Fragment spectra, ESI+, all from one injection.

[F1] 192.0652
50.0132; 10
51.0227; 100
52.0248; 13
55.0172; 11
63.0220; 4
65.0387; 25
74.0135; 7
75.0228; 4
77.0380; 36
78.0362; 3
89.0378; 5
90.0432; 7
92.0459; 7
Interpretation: Ion formula C10H10NO3+; adduct and structure open. Confidence 1.00. Elutes at 1.1 min.
Fragment ions: m/z 89.0378 C7H5+ | m/z 77.0380 C6H5+ | m/z 65.0387 C5H5+ | m/z 55.0172 C3H3O+ | m/z 51.0227 C4H3+

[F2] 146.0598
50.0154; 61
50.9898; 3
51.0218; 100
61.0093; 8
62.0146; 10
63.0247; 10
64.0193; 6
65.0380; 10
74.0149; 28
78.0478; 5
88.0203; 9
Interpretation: Ion formula C9H8NO+; adduct and structure open. Confidence 1.00. Elutes at 1.1 min.
Fragment ions: m/z 65.0380 C5H5+ (C4H3NO lost) | m/z 64.0193 C4H2N+ (C5H6O lost) | m/z 51.0218 C4H3+ (C5H5NO lost)

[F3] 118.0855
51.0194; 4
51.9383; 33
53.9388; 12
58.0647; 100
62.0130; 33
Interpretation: Ion formula C5H12NO2+; adduct and structure open. Confidence 0.98. Elutes at 1.2 min.
Fragment ions: m/z 58.0647 C3H8N+ (C2H4O2 lost)

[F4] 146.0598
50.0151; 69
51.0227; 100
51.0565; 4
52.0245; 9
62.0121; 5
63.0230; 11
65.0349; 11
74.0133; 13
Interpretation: Ion formula C9H8NO+; adduct and structure open. Confidence 1.00. Elutes at 1.1 min.
Fragment ions: m/z 63.0230 C5H3+ (C4H5NO lost) | m/z 51.0227 C4H3+ (C5H5NO lost)

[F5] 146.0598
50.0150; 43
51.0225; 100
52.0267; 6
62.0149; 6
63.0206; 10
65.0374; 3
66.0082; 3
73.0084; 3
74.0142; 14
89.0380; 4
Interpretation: Ion formula C9H8NO+; adduct and structure open. Confidence 1.00. Elutes at 1.1 min.
Fragment ions: m/z 89.0380 C7H5+ (C2H3NO lost) | m/z 51.0225 C4H3+ (C5H5NO lost)

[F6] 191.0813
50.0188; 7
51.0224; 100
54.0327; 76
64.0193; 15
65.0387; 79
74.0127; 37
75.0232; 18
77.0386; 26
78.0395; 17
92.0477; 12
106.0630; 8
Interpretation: C10H11N2O2+; most likely C10H10N2O2 as [M+H]+. No structure assigned. Confidence 0.90. Elutes at 1.2 min.
Fragment ions: m/z 92.0477 C6H6N+ (C4H5NO2 lost) | m/z 77.0386 C6H5+ | m/z 65.0387 C5H5+ | m/z 64.0193 C4H2N+ | m/z 54.0327 C3H4N+ | m/z 51.0224 C4H3+

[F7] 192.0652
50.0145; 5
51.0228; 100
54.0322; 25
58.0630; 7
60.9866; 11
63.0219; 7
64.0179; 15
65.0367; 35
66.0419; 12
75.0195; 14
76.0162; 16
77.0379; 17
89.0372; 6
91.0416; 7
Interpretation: Ion formula C10H10NO3+; adduct and structure open. Confidence 1.00. Elutes at 1.1 min.
Fragment ions: m/z 89.0372 C7H5+ | m/z 77.0379 C6H5+ | m/z 65.0367 C5H5+ | m/z 64.0179 C4H2N+ | m/z 63.0219 C5H3+ | m/z 54.0322 C3H4N+ | m/z 51.0228 C4H3+

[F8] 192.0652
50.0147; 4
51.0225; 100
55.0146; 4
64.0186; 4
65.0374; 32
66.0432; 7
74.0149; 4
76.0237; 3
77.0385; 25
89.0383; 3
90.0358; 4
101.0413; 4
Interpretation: Ion formula C10H10NO3+; adduct and structure open. Confidence 1.00. Elutes at 1.1 min.
Fragment ions: m/z 77.0385 C6H5+ | m/z 65.0374 C5H5+ | m/z 51.0225 C4H3+

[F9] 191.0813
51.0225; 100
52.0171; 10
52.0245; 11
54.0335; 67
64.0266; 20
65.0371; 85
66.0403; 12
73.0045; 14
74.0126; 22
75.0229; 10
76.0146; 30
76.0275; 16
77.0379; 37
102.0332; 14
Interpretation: C10H11N2O2+; most likely C10H10N2O2 as [M+H]+. No structure assigned. Confidence 0.90. Elutes at 1.1 min.
Fragment ions: m/z 102.0332 C7H4N+ (C3H7NO2 lost) | m/z 77.0379 C6H5+ | m/z 65.0371 C5H5+ | m/z 54.0335 C3H4N+ | m/z 52.0171 C3H2N+ | m/z 51.0225 C4H3+

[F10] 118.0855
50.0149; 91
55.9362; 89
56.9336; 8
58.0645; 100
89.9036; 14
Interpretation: Ion formula C5H12NO2+; adduct and structure open. Confidence 0.90. Elutes at 0.5 min.
Fragment ions: m/z 58.0645 C3H8N+ (C2H4O2 lost)

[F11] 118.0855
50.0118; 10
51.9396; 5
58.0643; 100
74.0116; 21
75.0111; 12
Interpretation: Ion formula C5H12NO2+; adduct and structure open. Confidence 0.98. Elutes at 1.0 min.
Fragment ions: m/z 58.0643 C3H8N+ (C2H4O2 lost)

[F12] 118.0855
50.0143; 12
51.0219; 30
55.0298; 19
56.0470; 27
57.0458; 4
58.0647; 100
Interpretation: Ion formula C5H12NO2+; adduct and structure open. Confidence 0.91. Elutes at 1.3 min.
Fragment ions: m/z 58.0647 C3H8N+ (C2H4O2 lost) | m/z 51.0219 C4H3+ (CH9NO2 lost)

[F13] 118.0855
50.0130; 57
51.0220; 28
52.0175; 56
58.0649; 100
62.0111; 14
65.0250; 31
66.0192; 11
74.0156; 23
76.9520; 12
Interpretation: Ion formula C5H12NO2+; adduct and structure open. Class: Carboxylic acids and derivatives. Confidence 1.00. Elutes at 1.1 min.
Fragment ions: m/z 58.0649 C3H8N+ (C2H4O2 lost) | m/z 52.0175 C3H2N+ (C2H10O2 lost) | m/z 51.0220 C4H3+ (CH9NO2 lost)

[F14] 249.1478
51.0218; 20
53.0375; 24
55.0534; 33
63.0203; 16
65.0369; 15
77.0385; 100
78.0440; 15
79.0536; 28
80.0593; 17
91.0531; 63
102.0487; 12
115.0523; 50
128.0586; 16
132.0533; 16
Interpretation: C15H21O3+; most likely C15H20O3 as [M+H]+. No structure assigned. Confidence 0.91. Elutes at 1.7 min.
Fragment ions: m/z 115.0523 C9H7+ | m/z 91.0531 C7H7+ | m/z 79.0536 C6H7+ | m/z 77.0385 C6H5+ | m/z 65.0369 C5H5+ | m/z 55.0534 C4H7+ | m/z 53.0375 C4H5+ | m/z 51.0218 C4H3+

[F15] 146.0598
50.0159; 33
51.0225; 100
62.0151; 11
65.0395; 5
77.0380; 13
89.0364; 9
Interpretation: Ion formula C9H8NO+; adduct and structure open. Confidence 1.00. Elutes at 1.1 min.
Fragment ions: m/z 77.0380 C6H5+ (C3H3NO lost) | m/z 65.0395 C5H5+ (C4H3NO lost) | m/z 51.0225 C4H3+ (C5H5NO lost)

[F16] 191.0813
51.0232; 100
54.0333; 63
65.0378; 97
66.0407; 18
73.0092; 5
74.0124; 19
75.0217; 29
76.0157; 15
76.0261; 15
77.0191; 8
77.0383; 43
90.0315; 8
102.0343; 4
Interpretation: C10H11N2O2+; most likely C10H10N2O2 as [M+H]+. No structure assigned. Confidence 0.92. Elutes at 1.1 min.
Fragment ions: m/z 77.0383 C6H5+ | m/z 65.0378 C5H5+ | m/z 54.0333 C3H4N+ | m/z 51.0232 C4H3+

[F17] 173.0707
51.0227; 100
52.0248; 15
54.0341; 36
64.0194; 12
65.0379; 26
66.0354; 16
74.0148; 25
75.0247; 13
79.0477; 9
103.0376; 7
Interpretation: C10H9N2O+; most likely C10H8N2O as [M+H]+. No structure assigned. Confidence 0.83. Elutes at 1.1 min.
Fragment ions: m/z 65.0379 C5H5+ | m/z 64.0194 C4H2N+ | m/z 54.0341 C3H4N+ | m/z 51.0227 C4H3+

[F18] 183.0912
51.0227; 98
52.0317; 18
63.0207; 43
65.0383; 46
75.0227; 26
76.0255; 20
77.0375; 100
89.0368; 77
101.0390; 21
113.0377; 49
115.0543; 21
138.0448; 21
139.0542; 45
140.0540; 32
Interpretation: C12H11N2+; most likely C12H10N2 as [M+H]+. No structure assigned. Confidence 0.97. Elutes at 1.8 min.
Candidates for C12H10N2 [M+H]+, with the chance of each: 0.07 5,10-dihydrophenazine, c1ccc2c(c1)Nc1ccccc1N2 | 0.05 9H-carbazol-3-amine, Nc1ccc2[nH]c3ccccc3c2c1 | 0.88 other
Fragment ions: m/z 139.0542 C11H7+ (CH4N2 lost) | m/z 115.0543 C9H7+ (C3H4N2 lost) | m/z 113.0377 C9H5+ (C3H6N2 lost) | m/z 101.0390 C8H5+ (C4H6N2 lost) | m/z 89.0368 C7H5+ (C5H6N2 lost) | m/z 77.0375 C6H5+ | m/z 65.0383 C5H5+ | m/z 51.0227 C4H3+

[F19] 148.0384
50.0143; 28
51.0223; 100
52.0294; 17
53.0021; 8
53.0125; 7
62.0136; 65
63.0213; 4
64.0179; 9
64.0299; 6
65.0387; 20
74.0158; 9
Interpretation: Ion formula C8H6NO2+; adduct and structure open. Confidence 0.97. Elutes at 1.4 min.
Fragment ions: m/z 65.0387 C5H5+ (C3HNO2 lost) | m/z 63.0213 C5H3+ (C3H3NO2 lost) | m/z 53.0021 C3HO+ (C5H5NO lost) | m/z 51.0223 C4H3+ (C4H3NO2 lost)

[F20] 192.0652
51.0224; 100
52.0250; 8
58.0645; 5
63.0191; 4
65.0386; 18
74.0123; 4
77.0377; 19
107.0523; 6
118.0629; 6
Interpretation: Ion formula C10H10NO3+; adduct and structure open. Confidence 1.00. Elutes at 1.1 min.
Fragment ions: m/z 77.0377 C6H5+ | m/z 65.0386 C5H5+ | m/z 51.0224 C4H3+

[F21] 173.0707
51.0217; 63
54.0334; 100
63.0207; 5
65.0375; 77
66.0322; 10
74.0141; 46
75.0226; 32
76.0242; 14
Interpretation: C10H9N2O+; most likely C10H8N2O as [M+H]+. No structure assigned. Confidence 0.85. Elutes at 1.1 min.
Fragment ions: m/z 66.0322 C4H4N+ | m/z 65.0375 C5H5+ | m/z 54.0334 C3H4N+ | m/z 51.0217 C4H3+

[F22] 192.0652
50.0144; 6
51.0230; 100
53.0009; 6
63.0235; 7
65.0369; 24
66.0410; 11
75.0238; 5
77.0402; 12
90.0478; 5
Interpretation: Ion formula C10H10NO3+; adduct and structure open. Confidence 1.00. Elutes at 1.1 min.
Fragment ions: m/z 65.0369 C5H5+ | m/z 63.0235 C5H3+ | m/z 53.0009 C3HO+ | m/z 51.0230 C4H3+

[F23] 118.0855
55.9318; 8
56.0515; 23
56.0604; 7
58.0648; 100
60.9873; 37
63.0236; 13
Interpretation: Ion formula C5H12NO2+; adduct and structure open. Confidence 0.98. Elutes at 0.5 min.
Fragment ions: m/z 58.0648 C3H8N+ (C2H4O2 lost)

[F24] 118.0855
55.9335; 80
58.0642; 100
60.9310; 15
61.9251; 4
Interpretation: Ion formula C5H12NO2+; adduct and structure open. Confidence 0.98. Elutes at 0.5 min.
Fragment ions: m/z 58.0642 C3H8N+ (C2H4O2 lost)

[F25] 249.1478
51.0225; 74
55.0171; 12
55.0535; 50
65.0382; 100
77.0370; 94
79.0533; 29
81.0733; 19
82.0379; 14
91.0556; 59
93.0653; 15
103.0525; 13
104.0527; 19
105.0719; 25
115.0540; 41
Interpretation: C15H21O3+; most likely C15H20O3 as [M+H]+. No structure assigned. Confidence 0.90. Elutes at 1.7 min.
Fragment ions: m/z 115.0540 C9H7+ | m/z 103.0525 C8H7+ | m/z 79.0533 C6H7+ | m/z 77.0370 C6H5+ | m/z 65.0382 C5H5+ | m/z 55.0535 C4H7+ | m/z 55.0171 C3H3O+ | m/z 51.0225 C4H3+

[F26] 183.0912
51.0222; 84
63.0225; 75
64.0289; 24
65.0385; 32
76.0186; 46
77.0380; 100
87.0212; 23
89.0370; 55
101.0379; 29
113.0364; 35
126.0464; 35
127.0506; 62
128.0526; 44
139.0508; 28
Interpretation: C12H11N2+; most likely C12H10N2 as [M+H]+. No structure assigned. Confidence 0.96. Elutes at 1.8 min.
Candidates for C12H10N2 [M+H]+, with the chance of each: 0.07 5,10-dihydrophenazine, c1ccc2c(c1)Nc1ccccc1N2 | 0.05 9H-carbazol-3-amine, Nc1ccc2[nH]c3ccccc3c2c1 | 0.88 other
Fragment ions: m/z 101.0379 C8H5+ (C4H6N2 lost) | m/z 89.0370 C7H5+ (C5H6N2 lost) | m/z 77.0380 C6H5+ | m/z 65.0385 C5H5+ | m/z 63.0225 C5H3+ | m/z 51.0222 C4H3+

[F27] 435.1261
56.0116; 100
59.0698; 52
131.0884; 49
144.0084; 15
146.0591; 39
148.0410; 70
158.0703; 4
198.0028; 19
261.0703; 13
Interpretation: Not annotated. Elutes at 1.2 min.

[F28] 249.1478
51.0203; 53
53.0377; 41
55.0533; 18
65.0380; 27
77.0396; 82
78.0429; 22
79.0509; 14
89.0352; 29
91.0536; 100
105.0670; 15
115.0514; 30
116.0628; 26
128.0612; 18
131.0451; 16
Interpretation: C15H21O3+; most likely C15H20O3 as [M+H]+. No structure assigned. Confidence 0.91. Elutes at 1.8 min.
Fragment ions: m/z 91.0536 C7H7+ | m/z 77.0396 C6H5+ | m/z 65.0380 C5H5+ | m/z 55.0533 C4H7+ | m/z 53.0377 C4H5+

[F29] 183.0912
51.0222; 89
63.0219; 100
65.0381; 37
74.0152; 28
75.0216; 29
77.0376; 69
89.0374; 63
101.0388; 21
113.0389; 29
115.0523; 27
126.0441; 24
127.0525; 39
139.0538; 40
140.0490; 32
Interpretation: C12H11N2+; most likely C12H10N2 as [M+H]+. No structure assigned. Confidence 0.97. Elutes at 1.8 min.
Candidates for C12H10N2 [M+H]+, with the chance of each: 0.07 5,10-dihydrophenazine, c1ccc2c(c1)Nc1ccccc1N2 | 0.05 9H-carbazol-3-amine, Nc1ccc2[nH]c3ccccc3c2c1 | 0.88 other
Fragment ions: m/z 140.0490 C10H6N+ (C2H5N lost) | m/z 139.0538 C11H7+ (CH4N2 lost) | m/z 127.0525 C10H7+ (C2H4N2 lost) | m/z 115.0523 C9H7+ (C3H4N2 lost) | m/z 113.0389 C9H5+ (C3H6N2 lost) | m/z 101.0388 C8H5+ (C4H6N2 lost) | m/z 89.0374 C7H5+ (C5H6N2 lost) | m/z 77.0376 C6H5+ | m/z 65.0381 C5H5+ | m/z 63.0219 C5H3+ | m/z 51.0222 C4H3+

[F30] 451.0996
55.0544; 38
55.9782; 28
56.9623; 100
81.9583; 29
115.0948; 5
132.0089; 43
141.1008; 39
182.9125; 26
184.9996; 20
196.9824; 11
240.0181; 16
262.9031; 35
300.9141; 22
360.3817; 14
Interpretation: No annotation. Elutes at 1.2 min.

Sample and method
Organism: Antarctic bacteria
MS platform: Agilent QTOF
Study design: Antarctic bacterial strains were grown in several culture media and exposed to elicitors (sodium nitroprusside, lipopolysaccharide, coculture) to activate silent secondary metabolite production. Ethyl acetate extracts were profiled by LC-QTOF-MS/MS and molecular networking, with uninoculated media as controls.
Medium: ES
Treatment: lipopolysaccharide (LPS)
Study: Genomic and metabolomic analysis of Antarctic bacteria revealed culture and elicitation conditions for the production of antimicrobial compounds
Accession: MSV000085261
